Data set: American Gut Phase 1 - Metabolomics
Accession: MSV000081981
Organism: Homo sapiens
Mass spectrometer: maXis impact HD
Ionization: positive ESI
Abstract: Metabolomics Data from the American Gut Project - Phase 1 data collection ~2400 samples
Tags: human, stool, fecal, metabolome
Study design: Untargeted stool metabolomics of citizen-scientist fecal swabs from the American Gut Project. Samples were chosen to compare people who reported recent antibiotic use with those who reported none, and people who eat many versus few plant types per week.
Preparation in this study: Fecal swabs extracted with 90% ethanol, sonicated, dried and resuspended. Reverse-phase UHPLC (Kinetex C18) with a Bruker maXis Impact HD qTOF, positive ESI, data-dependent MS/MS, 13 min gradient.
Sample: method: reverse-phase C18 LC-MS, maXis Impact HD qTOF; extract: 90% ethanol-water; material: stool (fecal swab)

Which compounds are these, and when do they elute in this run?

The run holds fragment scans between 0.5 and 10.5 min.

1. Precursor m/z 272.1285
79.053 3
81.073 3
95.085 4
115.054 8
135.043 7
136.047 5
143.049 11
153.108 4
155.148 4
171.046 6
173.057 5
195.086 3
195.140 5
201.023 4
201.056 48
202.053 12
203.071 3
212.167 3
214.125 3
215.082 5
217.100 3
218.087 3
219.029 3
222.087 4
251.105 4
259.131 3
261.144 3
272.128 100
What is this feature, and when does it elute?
Peaks explained: 201.056 C12H9O3+, 143.049 C10H7O+. The ion is C16H18NO3+. Likely class: Benzodioxoles. It comes off at 271 s.

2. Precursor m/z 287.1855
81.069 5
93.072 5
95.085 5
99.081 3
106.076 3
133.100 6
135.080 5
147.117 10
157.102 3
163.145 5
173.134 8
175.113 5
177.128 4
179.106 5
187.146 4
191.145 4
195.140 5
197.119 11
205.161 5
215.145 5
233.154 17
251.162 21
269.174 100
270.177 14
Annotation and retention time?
The ion is C15H27O5+. Another ion of the same compound would help confirm this. It comes off at 161 s.

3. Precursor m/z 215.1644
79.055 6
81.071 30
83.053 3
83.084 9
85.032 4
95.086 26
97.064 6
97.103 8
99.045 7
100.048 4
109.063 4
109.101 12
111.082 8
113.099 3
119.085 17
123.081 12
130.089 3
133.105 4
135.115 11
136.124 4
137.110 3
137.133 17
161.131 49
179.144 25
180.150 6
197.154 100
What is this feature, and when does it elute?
Fragment formulas: 197.154 C12H21O2+, 179.144 C12H19O+, 95.086 C7H11+, 81.071 C6H9+. Ion C12H23O3+, likely [M+H]+ of C12H22O3; structure open. It comes off at 310 s.

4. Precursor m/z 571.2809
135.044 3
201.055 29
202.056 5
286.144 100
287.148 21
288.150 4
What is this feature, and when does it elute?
The ion is C34H39N2O6+. Likely class: Benzodioxoles. It comes off at 297 s.

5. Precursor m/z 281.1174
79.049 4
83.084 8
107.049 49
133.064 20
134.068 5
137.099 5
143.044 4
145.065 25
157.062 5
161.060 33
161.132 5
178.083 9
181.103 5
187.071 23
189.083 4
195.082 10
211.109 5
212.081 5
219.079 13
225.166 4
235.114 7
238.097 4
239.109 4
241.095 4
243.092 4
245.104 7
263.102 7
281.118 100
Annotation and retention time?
The ion is C18H17O3+. It comes off at 187 s.
Candidates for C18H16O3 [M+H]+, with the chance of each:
  0.08 1-(4-acetylphenyl)-3-(4-methoxyphenyl)prop-2-en-1-one, COc1ccc(C=CC(=O)c2ccc(C(C)=O)cc2)cc1
  0.05 1-(2-hydroxyphenyl)-5-(2-methoxyphenyl)penta-1,4-dien-3-one, COc1ccccc1C=CC(=O)C=Cc1ccccc1O
  0.03 1-(2-hydroxyphenyl)-5-(4-methoxyphenyl)penta-1,4-dien-3-one, COc1ccc(C=CC(=O)C=Cc2ccccc2O)cc1
  0.84 none of these

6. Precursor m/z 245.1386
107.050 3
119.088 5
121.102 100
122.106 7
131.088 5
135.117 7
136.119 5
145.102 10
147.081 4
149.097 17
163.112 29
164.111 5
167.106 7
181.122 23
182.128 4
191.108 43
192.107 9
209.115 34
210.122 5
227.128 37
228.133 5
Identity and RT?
Ion C12H21O5+, likely [M+H]+ of C12H20O5; structure open. It comes off at 158 s.

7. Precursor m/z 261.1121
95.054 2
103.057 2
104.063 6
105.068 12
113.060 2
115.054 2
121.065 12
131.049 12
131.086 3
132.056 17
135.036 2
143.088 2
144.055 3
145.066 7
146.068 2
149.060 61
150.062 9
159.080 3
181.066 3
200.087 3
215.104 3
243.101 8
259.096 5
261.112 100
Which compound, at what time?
The ion is C15H17O4+. Likely class: Prenol lipids. It comes off at 219 s.
